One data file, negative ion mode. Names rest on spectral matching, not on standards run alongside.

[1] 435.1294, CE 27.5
59.0125:66 81.0333:125 83.0126:54 93.0334:75 95.0490:130 97.0284:58 99.0439:64 119.0492:103 123.0440:221 125.0233:286 137.0233:44 137.0598:162 165.0548:98 167.0341:600 179.0341:101 189.0546:62 209.0449:188[C10H9O5-] 273.0765:98[C15H13O5- (piece *c1c(O)cc(O)c(C(=O)CCc2ccc(O)cc2)c1O)] 315.0873:999[C17H15O6-] 316.0909:103 345.0977:249[C18H17O7-] 435.1313:54[precursor]
Result: Level 2: Nothofagin | C21H24O10 | [M-H]- | O=C(CCc1ccc(O)cc1)c1c(O)cc(O)c(C2OC(CO)C(O)C(O)C2O)c1O.

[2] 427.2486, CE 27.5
55.0175:15 121.0647:12 135.0805:325 136.0520:9 136.0839:17 137.0235:11 137.0597:12 162.0671:16 165.0548:123 166.0608:12 176.0835:12 179.0705:576[C10H11O3-] 180.0752:42 209.0448:50[C10H9O5-] 223.0605:25[C11H11O5-] 224.0683:57 301.1811:14 313.2176:37[C21H29O2-] 327.2321:42 383.2589:467[C25H35O3-] 384.2618:70 427.2486:999[precursor]
Result: Likely formula C26H36O5 ([M-H]-, ion C26H35O5-).

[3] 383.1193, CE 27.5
59.0125:16 85.0283:56 87.0074:24 93.0334:31 104.9720:13 126.0356:13 127.0394:26 173.0442:13 191.0553:999[C7H11O6-] 192.0586:36 337.1160:13
Result: Composition C14H23O12-; not identified further.

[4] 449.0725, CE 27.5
151.0026:24 164.0110:12 178.9975:42 214.0260:22 242.0217:25 243.0296:18[C13H7O5-] 259.0242:17[C13H7O6-] 270.0168:52 271.0245:215 272.0277:15 287.0197:115 288.0248:31 316.0221:999[C15H8O8-•] 317.0273:164 449.0721:456[precursor]
Result: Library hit: Myricetin-3-O-xyloside; C20H18O12; [M-H]-; O=c1c(OC2OCC(O)C(O)C2O)c(-c2cc(O)c(O)c(O)c2)oc2cc(O)cc(O)c12. Stereochemistry is not determined. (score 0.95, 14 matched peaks).

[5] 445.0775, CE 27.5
59.0125:131 71.0124:34 89.0231:32 107.0125:45 109.0281:30 121.0282:44 125.0231:42 151.0027:166 163.0032:36 169.0135:26 178.9979:90 227.0343:41[C13H7O4-] 243.0298:121[C13H7O5-] 245.0452:27 254.0221:31 255.0296:235 271.0247:579 272.0303:48 300.0274:733[C15H8O7-•] 301.0350:999[C15H9O7-] 302.0384:76 445.0776:448[precursor]
Result: Likely formula C21H18O11 ([M-H]-, ion C21H17O11-).

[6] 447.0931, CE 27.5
151.0025:27 211.0392:21 227.0344:702[C13H7O4-] 228.0378:48 229.0494:16 255.0296:848 256.0351:132 257.0459:14[C14H9O5-] 284.0324:715[C15H8O6-•] 285.0392:231 286.0432:19 327.0510:13 447.0930:999[precursor]
Result: Putatively Kaempferol-3-O-glucoside (C21H20O11, [M-H]-): O=c1c(OC2OC(CO)C(O)C(O)C2O)c(-c2ccc(O)cc2)oc2cc(O)cc(O)c12 Stereochemistry is not determined. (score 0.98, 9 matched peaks).

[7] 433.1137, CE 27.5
65.0019:62 83.0126:52 93.0333:91 97.0282:65 107.0126:83 119.0490:582 121.0284:100 125.0234:180 143.0489:56 145.0285:61 149.0235:76[C8H5O3-] 151.0027:196 163.0027:81 165.0183:118 187.0393:54[C11H7O3-] 193.0134:325 223.0242:58[C10H7O6-] 271.0612:157[C15H11O5- (piece *c1c(O)cc2c(c1O)C(=O)CC(c1ccc(O)cc1)O2)] 313.0715:999[C17H13O6-] 314.0749:76 343.0818:243[C18H15O7-] 433.1140:126[precursor]
Result: Putatively Hemiphloin (C21H22O10, [M-H]-): O=C1CC(c2ccc(O)cc2)Oc2cc(O)c(C3OC(CO)C(O)C(O)C3O)c(O)c21.

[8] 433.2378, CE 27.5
55.0175:15 57.0332:11 59.0126:14 78.9578:17 97.0283:32 99.0803:113 123.0806:12 125.0600:15 135.0805:108 152.0468:75 152.9949:27 167.0705:999[C9H11O3-] 168.0739:46 179.0706:271[C10H11O3-] 180.0733:17 211.1122:56[C15H15O-] 255.1023:106[C16H15O3-] 433.2380:469[precursor]
Result: Likely formula C28H34O4 ([M-H]-, ion C28H33O4-).

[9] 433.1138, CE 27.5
65.0020:50 83.0126:47 93.0332:55 97.0282:37 107.0128:81 119.0492:410 121.0285:67 125.0234:139 137.0234:44 145.0286:35 149.0237:63[C8H5O3-] 151.0028:209 163.0027:52 165.0186:109[C8H5O4-] 177.0186:38[C9H5O4-] 193.0135:257[C9H5O5-] 223.0241:39[C10H7O6-] 271.0612:242[C15H11O5- (piece *c1c(O)cc2c(c1O)C(=O)CC(c1ccc(O)cc1)O2)] 313.0718:999[C17H13O6-] 314.0750:91 343.0822:258[C18H15O7-] 433.1145:177[precursor]
Result: Putatively Hemiphloin (C21H22O10, [M-H]-): c1(C2OC(CO)C(O)C(O)C2O)c(O)cc2c(c1O)C(=O)CC(c1ccc(O)cc1)O2.

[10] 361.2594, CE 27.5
59.0125:41 71.0125:14 89.0231:30 91.0388:141 99.0805:12 141.1273:16 269.2119:31 285.2074:15 287.2226:999[C16H31O4-] 288.2258:84
Result: Composition C19H37O6-; not identified further.

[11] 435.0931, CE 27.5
65.0018:26 83.0125:26 107.0127:69 108.0207:32 109.0283:142 124.0153:52 125.0236:28 151.0027:312 152.0106:156 169.0134:53 178.9978:519 203.0342:26 232.0372:243[C12H8O5-•] 243.0298:38 259.0246:37 271.0246:75 287.0194:47 288.0275:999[C14H8O7-•] 289.0345:439 290.0385:34 315.0774:32 435.0929:263[precursor]
Result: Likely formula C20H20O11 ([M-H]-, ion C20H19O11-).

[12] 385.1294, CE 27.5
109.0284:56 125.0235:140 139.0391:54 145.0283:68 147.0442:279 173.0236:148 177.0551:62[C10H9O3-] 191.0340:79 205.0500:928[C11H9O4-] 206.0575:470 220.0733:172[C12H12O4-•] 234.0529:182[C12H10O5-•] 238.0477:204[C11H10O6-•] 247.0601:98 248.0684:105[C13H12O5-•] 249.0767:580[C13H13O5-] 252.0636:280[C12H12O6-•] 325.0720:74[C18H13O6-] 326.0796:106[C18H14O6-•] 337.0721:63[C19H13O6-] 341.1026:115[C19H17O6-] 385.1292:999[precursor]
Result: Composition C21H21O7-; not identified further.

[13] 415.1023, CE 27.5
59.0124:20 70.9795:21 71.0125:12 85.0283:18 101.0236:14 125.0239:12 133.0520:11 165.0700:189 167.0491:72 191.0493:27 208.0527:14 209.0601:999[C14H9O2-] 210.0634:74 235.0395:75 235.0767:20 253.0507:36 255.0663:15 263.0720:11 415.1035:362[precursor]
Result: Likely formula C21H20O9 ([M-H]-, ion C21H19O9-).

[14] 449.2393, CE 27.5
59.0125:60 71.0125:40 85.0281:10 89.0232:38 101.0232:47 113.0233:21 119.0336:11 161.0446:21 183.1383:125[C11H19O2-] 195.1383:117[C12H19O2-] 213.1490:999[C12H21O3-] 214.1523:71 253.0925:200[C9H17O8-] 254.0952:11
Result: Composition C21H37O10-; not identified further.

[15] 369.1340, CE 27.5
212.0470:16 255.1025:30[C16H15O3-] 256.0382:17 265.0519:19 265.0869:30[C17H13O3-] 267.0659:16[C16H11O4-] 271.0613:17[C15H11O5-] 283.0612:43[C16H11O5-] 283.0973:77[C17H15O4-] 293.0817:23[C18H13O4-] 295.0974:19[C18H15O4-] 298.0835:16 311.0923:92[C18H15O5-] 321.0762:42[C19H13O5-] 323.0917:33 338.0785:26 339.0869:273[C19H15O6-] 340.0896:31 353.1027:66[C20H17O6-] 354.1104:260[C20H18O6-•] 355.1141:25 369.1340:999[precursor]
Result: Likely formula C21H22O6 ([M-H]-, ion C21H21O6-).

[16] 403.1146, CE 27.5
59.0125:118 132.0444:186 158.0230:71[C6H6O5-•] 160.0392:109 176.0348:103[C9H6NO3-] 190.0501:167[C10H8NO3-] 224.0950:107[C14H12N2O-•] 226.0729:63[C10H12NO5-] 227.0807:71[C10H13NO5-•] 239.1184:225[C15H15N2O-] 241.0501:66[C14H9O4-] 241.0995:94 253.0616:226[C14H9N2O3-] 255.1120:99 268.0841:78 281.0921:101 283.1089:641[C16H15N2O3-] 284.1113:71 309.0880:236[C17H13N2O4-] 327.0980:519[C17H15N2O5-] 371.0878:617[C18H15N2O7-] 403.1130:999[precursor]
Result: Likely formula C19H20N2O8 ([M-H]-, ion C19H19N2O8-).

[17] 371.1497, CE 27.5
59.0126:31 71.0125:16 73.0282:156 84.0206:16 85.0281:117 97.0283:16 99.0440:48 147.0443:38[C9H7O2-] 155.0858:19 213.1280:22 241.0498:18 241.1234:108[C16H17O2-] 243.0655:32[C14H11O4-] 269.1178:20 297.1135:42[C18H17O4-] 313.1082:198[C18H17O5-] 314.1116:29 341.1026:790[C19H17O6-] 342.1060:95 356.1260:323[C20H20O6-•] 357.1287:36 371.1496:999[precursor]
Result: Composition C21H23O6-; not identified further.

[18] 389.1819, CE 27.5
59.0125:72 71.0125:37 71.0714:10 85.0281:19 89.0232:29 101.0231:23 111.0806:18 113.0235:34 165.1277:223[C11H17O-] 166.1308:15 183.1384:760[C11H19O2-] 184.1417:44 185.1176:10 197.1539:19 207.1384:17 209.1176:25 225.1488:16 227.1285:999[C12H19O4-] 228.1318:77 251.1286:35 269.1384:19 389.1812:23[precursor]
Result: Likely formula C18H30O9 ([M-H]-, ion C18H29O9-).

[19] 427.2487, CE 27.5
55.0176:29 59.0124:15 95.0492:10 135.0806:353 137.0235:13 161.0596:12 162.0675:15 165.0548:18 176.0830:27 179.0706:704[C10H11O3-] 180.0745:27 192.0770:11 223.0600:29 231.1028:20 259.1709:12 284.1792:12 313.2163:69 327.2333:111[C22H31O2-] 383.2593:371[C25H35O3-] 384.2624:55 385.2383:56[C24H33O4-] 427.2488:999[precursor]
Result: Likely formula C26H36O5 ([M-H]-, ion C26H35O5-).

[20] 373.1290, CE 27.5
59.0125:39 71.0124:10 161.0595:10 167.0856:36 169.0650:98[C12H9O-] 211.0757:999[C14H11O2-] 212.0791:91 329.1396:25
Result: Likely formula C20H22O7 ([M-H]-, ion C20H21O7-).
Structure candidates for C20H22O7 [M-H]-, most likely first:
OCC1OC(Oc2cc(O)cc(C=Cc3ccccc3)c2)C(O)C(O)C1O: 0.22
none of these: 0.78

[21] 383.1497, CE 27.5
59.0125:41 71.0126:17 89.0232:14 113.0234:19 135.0441:14 253.0508:24[C15H9O4-] 253.0872:37[C16H13O3-] 254.0944:39 281.0470:14 281.0817:193[C17H13O4-] 282.0879:41 293.0825:16 310.0840:15 323.0941:27 325.1077:38[C19H17O5-] 338.0799:30 339.0317:19 353.1029:590[C20H17O6-] 354.1061:71 367.1176:16 368.1257:130 383.1497:999[precursor]
Result: Likely formula C22H24O6 ([M-H]-, ion C22H23O6-).

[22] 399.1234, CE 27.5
68.9968:18 79.0176:33 165.0702:24[C13H9-] 171.0439:82 181.0654:22[C13H9O-] 185.0592:20 199.0758:24[C13H11O2-] 207.0810:25[C15H11O-] 209.0607:29[C14H9O2-] 225.0552:17[C14H9O3-] 227.0708:25[C14H11O3-] 251.0712:35[C16H11O3-] 253.0502:137[C15H9O4-] 267.0662:38[C16H11O4-] 280.0386:19 295.0617:94[C17H11O5-] 315.1016:18 321.0758:17 357.1130:172[C23H17O4-] 358.1166:27 371.1304:51 399.1233:999[precursor]
Result: Likely formula C25H20O5 ([M-H]-, ion C25H19O5-).
Structure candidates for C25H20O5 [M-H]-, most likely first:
Cc1c(O)c(C(=O)C=Cc2ccccc2)c2c(c1O)C(c1ccccc1)CC(=O)O2: 0.10
Cc1c(O)c2c(c3c1OC(O)C=C3c1ccccc1)OC(c1ccccc1)CC2=O: 0.05
none of these: 0.85

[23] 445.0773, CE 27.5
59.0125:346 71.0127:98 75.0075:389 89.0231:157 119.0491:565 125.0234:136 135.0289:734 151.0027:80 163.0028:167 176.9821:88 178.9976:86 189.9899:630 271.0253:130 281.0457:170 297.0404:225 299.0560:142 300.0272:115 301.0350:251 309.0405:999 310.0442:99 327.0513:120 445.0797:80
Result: Not annotated.

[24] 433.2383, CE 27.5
55.0177:11 97.0283:35 99.0803:112 125.0596:14 135.0805:73 152.0468:66 166.0627:56 167.0705:999[C9H11O3-] 168.0740:53 179.0706:195[C10H11O3-] 180.0744:12 211.1122:53[C15H15O-] 255.1025:90[C16H15O3-] 256.1071:11 433.2381:334[precursor]
Result: Likely formula C28H34O4 ([M-H]-, ion C28H33O4-).

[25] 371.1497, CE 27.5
57.0331:68 59.0125:35 241.0865:73[C15H13O3-] 253.0873:38[C16H13O3-] 257.0819:56[C15H13O4-] 265.0506:94 269.0820:132[C16H13O4-] 285.0769:70[C16H13O5-] 295.0974:142[C18H15O4-] 297.0765:44[C17H13O5-] 312.0633:45 312.1001:103[C18H16O5-•] 313.1077:132[C18H17O5-] 323.0931:50[C19H15O5-] 325.1079:117[C19H17O5-] 327.1237:183[C19H19O5-] 328.1298:54 339.1231:45[C20H19O5-] 341.1025:452[C19H17O6-] 342.1049:57 356.1262:252[C20H20O6-•] 371.1495:999[precursor]
Result: Composition C21H23O6-; not identified further.

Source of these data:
Study organism: Morella rubra
Acquired on: Q Exactive
Title: Reference metabolome of Morella rubra, several tissues, redundant spectra removed
